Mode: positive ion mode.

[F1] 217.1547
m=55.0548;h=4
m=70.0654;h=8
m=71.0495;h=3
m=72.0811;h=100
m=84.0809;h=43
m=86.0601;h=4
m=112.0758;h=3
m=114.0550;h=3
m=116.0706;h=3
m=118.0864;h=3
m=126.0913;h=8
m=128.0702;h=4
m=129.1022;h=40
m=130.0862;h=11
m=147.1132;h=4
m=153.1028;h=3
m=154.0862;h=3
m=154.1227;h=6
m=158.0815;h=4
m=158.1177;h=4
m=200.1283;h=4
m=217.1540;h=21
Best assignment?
C10H21N2O3+; most likely C10H20N2O3 as [M+H]+. No structure assigned. tR 0.4 min.

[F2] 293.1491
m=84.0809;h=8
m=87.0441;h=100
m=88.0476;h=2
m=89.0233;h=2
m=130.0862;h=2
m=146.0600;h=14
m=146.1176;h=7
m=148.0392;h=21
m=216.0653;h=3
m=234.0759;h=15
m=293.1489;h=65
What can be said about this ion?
C15H21N2O4+; most likely C15H21N2O4 as [M]+. No structure assigned. tR 0.5 min.
Chance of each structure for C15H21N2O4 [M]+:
- C[N+](C)(C)CCOC(=O)CC1(O)C(=O)Nc2ccccc21 (in silico) (0.23)
- none of these (0.77)

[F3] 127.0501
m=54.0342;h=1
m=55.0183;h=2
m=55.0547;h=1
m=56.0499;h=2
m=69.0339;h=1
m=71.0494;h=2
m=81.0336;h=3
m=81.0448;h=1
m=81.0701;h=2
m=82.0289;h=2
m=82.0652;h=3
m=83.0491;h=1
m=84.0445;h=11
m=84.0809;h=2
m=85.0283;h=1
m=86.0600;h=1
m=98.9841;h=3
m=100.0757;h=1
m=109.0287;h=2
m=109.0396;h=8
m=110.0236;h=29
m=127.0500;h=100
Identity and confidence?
Level 3: C5H6N2O2 | [M+H]+ | Thymine or isomer | Cc1c[nH]c(=O)[nH]c1=O. tR 0.5 min.

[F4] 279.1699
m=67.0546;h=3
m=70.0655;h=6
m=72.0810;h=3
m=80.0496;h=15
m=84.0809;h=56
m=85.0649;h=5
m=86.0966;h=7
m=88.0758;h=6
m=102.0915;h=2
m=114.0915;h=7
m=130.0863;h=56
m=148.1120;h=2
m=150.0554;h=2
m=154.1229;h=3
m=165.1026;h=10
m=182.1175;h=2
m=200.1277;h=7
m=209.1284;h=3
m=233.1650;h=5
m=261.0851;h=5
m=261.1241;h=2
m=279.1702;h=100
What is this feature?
C15H23N2O3+; most likely C15H23N2O3 as [M]+. No structure assigned. Likely class: Carboxylic acids and derivatives. tR 0.5 min.
Chance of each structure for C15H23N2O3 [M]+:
- CCCC(=O)NC(CCCC[n+]1ccccc1)C(=O)O (in silico) (0.21)
- none of these (0.79)

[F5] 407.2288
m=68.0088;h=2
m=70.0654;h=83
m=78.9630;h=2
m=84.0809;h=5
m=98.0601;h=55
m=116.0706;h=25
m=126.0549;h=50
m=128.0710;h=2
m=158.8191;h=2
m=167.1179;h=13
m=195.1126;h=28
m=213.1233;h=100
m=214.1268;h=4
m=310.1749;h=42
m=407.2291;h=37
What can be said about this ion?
C20H31N4O5+; most likely C20H30N4O5 as [M+H]+. No structure assigned. tR 0.5 min.
Chance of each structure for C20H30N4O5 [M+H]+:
- O=C(O)C1CCCN1C(=O)C1CCCN1C(=O)C1CCCN1C(=O)C1CCCN1 (in silico) (0.22)
- O=C(OC(=O)C1CCCN1C(=O)C1CCCN1)C1CCCN1C(=O)C1CCCN1 (0.04)
- none of these (0.74)

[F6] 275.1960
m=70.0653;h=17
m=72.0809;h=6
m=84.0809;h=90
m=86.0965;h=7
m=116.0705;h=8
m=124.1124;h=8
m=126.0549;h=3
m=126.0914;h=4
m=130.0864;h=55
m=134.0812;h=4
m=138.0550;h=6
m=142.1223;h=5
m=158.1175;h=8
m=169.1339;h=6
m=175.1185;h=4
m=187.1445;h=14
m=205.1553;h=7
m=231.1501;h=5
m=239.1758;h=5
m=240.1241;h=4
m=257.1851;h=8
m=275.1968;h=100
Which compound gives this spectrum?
C13H27N2O4+; most likely C13H26N2O4 as [M+H]+. No structure assigned. tR 0.5 min.
Chance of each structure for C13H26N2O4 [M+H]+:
- CCCC(=O)NC(CCCCNCC(C)O)C(=O)O (in silico) (0.13)
- none of these (0.87)

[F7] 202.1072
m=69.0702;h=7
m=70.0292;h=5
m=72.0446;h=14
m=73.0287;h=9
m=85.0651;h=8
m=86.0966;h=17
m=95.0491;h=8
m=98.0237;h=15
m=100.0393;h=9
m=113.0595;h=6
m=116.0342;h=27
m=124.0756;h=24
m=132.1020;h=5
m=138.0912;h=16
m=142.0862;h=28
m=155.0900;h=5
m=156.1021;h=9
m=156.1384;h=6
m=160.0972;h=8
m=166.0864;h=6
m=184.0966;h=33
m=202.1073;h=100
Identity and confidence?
The ion is C9H16NO4+. tR 0.6 min.

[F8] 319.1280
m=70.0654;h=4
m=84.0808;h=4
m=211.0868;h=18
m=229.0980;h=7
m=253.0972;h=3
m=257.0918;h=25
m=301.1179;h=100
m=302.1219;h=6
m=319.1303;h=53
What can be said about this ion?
Ion formula probably C16H19N2O5+. tR 0.6 min.
Chance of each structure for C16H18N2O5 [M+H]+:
- OCc1cc2c([nH]c3ccccc32)c(C(O)C(O)C(O)CO)n1 (0.06)
- 1-(1H-perimidin-2-yl)pentane-1,2,3,4,5-pentol, OCC(O)C(O)C(O)C(O)C1=Nc2cccc3cccc(c23)N1 (0.05)
- none of these (0.89)

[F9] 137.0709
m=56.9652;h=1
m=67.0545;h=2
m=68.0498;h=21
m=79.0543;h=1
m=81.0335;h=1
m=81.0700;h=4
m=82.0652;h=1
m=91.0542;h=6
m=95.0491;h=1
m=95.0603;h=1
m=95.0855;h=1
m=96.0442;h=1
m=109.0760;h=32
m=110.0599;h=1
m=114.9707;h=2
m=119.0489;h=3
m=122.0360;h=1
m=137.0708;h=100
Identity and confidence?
The ion is C7H9N2O+. tR 0.6 min.

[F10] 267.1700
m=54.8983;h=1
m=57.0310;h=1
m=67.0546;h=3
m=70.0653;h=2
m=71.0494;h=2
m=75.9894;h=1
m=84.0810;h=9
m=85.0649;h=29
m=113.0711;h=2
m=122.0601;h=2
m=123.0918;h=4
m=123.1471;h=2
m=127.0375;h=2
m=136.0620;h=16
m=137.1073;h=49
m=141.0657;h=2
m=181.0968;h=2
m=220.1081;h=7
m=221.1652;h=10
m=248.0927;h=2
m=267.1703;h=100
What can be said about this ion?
The ion is C14H23N2O3+. tR 0.6 min.

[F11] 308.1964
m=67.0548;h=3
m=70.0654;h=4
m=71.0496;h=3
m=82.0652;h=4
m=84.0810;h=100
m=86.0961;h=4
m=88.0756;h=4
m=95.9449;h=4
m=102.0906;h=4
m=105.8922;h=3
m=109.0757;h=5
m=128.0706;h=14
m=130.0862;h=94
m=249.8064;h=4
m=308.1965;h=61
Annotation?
Ion formula probably C16H26N3O3+. Likely class: Carboxylic acids and derivatives. tR 0.6 min.

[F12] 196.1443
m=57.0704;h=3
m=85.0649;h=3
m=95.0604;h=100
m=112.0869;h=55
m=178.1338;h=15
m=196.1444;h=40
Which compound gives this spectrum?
C10H18N3O+; most likely C10H17N3O as [M+H]+. No structure assigned. tR 0.6 min.

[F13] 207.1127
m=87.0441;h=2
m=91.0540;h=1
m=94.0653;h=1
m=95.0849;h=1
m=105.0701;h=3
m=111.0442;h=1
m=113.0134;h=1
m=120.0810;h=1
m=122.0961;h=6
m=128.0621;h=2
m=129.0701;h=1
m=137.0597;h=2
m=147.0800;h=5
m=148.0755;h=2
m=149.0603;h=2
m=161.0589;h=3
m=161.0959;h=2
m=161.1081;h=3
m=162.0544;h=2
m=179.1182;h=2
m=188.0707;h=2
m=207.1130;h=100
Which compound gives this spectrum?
The ion is C11H15N2O2+. tR 0.7 min.

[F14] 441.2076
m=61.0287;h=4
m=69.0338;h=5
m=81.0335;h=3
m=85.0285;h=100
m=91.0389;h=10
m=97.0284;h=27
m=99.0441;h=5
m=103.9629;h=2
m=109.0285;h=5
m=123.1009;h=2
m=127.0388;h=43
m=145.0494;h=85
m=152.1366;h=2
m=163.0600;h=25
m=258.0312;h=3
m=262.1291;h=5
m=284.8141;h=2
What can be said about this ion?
C17H33N2O11+; most likely C17H29NO11 as [M+NH4]+. No structure assigned. tR 0.7 min.
Chance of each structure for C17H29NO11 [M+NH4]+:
- Neolinustatin, CCC(C)(C#N)OC1OC(COC2OC(CO)C(O)C(O)C2O)C(O)C(O)C1O (0.15)
- none of these (0.85)

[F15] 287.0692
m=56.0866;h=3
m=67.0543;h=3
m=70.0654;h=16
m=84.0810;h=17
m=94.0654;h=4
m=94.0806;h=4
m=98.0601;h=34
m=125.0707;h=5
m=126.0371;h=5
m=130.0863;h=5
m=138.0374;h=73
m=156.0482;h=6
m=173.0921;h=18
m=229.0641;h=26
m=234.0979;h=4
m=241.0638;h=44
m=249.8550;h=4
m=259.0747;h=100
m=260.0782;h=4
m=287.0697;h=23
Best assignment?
C11H15N2O5S+; most likely C11H14N2O5S as [M+H]+. No structure assigned. tR 0.7 min.

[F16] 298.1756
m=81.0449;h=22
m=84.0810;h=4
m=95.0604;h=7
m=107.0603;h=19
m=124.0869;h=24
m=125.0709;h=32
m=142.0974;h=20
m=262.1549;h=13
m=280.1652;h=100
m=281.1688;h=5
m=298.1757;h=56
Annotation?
C14H24N3O4+; most likely C14H23N3O4 as [M+H]+. No structure assigned. tR 0.7 min.
Chance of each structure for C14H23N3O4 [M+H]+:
- O=C(O)CCCCCCC(=O)NC(CO)Cc1cnc[nH]1 (in silico) (0.17)
- none of these (0.83)

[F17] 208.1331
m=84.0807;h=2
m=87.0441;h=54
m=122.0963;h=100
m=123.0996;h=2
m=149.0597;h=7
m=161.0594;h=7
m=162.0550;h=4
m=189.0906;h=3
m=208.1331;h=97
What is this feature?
The ion is C12H18NO2+. tR 0.7 min.
Chance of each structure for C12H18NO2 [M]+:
- 4-(2,4,6-trimethylpyridin-1-ium-1-yl)butanoic acid, Cc1cc(C)[n+](CCCC(=O)O)c(C)c1 (0.24)
- none of these (0.76)

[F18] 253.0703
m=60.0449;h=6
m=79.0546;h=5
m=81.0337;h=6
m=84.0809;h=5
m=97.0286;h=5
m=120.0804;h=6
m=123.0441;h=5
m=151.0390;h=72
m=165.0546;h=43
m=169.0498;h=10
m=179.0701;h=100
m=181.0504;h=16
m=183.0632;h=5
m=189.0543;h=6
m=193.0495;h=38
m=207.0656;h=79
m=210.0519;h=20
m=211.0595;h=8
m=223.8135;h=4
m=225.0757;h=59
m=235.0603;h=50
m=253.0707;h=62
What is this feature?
C12H13O6+; most likely C12H12O6 as [M+H]+. No structure assigned. tR 0.8 min.

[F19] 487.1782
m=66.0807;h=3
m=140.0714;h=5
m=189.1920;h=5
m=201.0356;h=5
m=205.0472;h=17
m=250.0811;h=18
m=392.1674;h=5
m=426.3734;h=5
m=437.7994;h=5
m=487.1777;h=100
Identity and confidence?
No confident match or formula. tR 0.8 min.

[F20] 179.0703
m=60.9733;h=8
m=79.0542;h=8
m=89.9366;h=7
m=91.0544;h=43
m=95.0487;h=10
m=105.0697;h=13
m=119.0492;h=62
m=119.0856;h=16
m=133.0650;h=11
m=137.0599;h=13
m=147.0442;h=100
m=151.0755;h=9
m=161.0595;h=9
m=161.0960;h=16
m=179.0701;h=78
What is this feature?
The ion is C10H11O3+. Possibly an in-source product of F18. tR 0.8 min.

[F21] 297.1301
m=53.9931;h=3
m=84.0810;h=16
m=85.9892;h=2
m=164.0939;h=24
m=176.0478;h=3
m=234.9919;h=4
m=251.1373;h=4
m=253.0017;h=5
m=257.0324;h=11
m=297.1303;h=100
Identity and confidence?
Unassigned. tR 0.9 min.

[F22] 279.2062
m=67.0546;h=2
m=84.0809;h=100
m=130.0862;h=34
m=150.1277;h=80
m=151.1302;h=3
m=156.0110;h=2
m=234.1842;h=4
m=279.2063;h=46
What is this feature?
The ion is C16H27N2O2+. tR 0.9 min.

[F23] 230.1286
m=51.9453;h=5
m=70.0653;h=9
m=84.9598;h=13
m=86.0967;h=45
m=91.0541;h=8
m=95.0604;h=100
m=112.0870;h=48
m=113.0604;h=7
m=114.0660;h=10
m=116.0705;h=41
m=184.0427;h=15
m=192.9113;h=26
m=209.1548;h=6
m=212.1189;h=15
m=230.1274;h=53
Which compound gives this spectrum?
C13H16N3O+; most likely C13H15N3O as [M+H]+. No structure assigned. tR 1.0 min.
Chance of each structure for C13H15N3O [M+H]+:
- N-[2-(1H-imidazol-5-yl)ethyl]-2-phenylacetamide, O=C(Cc1ccccc1)NCCc1cnc[nH]1 (0.42)
- N-[2-(1H-imidazol-2-yl)ethyl]-2-phenylacetamide, O=C(Cc1ccccc1)NCCc1ncc[nH]1 (0.04)
- none of these (0.54)

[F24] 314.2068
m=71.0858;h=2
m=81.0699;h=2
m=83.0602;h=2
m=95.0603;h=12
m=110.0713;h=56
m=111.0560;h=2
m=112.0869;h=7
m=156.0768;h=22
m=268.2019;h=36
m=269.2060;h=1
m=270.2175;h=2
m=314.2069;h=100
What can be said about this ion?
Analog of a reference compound (CCCCCC(CC)NC(Cc1cnc[nH]1)C(=O)O); mass difference +46.0055, +CH2O2. Formula C15H27N3O4, [M+H]+. tR 1.0 min.

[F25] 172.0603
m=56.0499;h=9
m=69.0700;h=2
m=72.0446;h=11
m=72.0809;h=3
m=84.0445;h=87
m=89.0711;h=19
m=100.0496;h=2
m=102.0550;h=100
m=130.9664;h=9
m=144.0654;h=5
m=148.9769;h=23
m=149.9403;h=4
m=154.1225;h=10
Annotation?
The ion is C7H10NO4+. tR 1.0 min.
Chance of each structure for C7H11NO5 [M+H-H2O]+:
- N-acetyl-dl-glutamic acid, CC(=O)NC(CCC(=O)O)C(=O)O (0.10)
- none of these (0.90)

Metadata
Species: Homo sapiens
Mass spectrometer: Q Exactive
Preparation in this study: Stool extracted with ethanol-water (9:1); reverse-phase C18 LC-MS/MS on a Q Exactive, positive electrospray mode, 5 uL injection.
This injection: extract: ethanol-water (9:1); treatment: sleep restriction/sleep loss; material: stool; time: visit 1; method: C18 reverse phase, positive mode, Q Exactive
Title: ONR Primary - Stool
Accession: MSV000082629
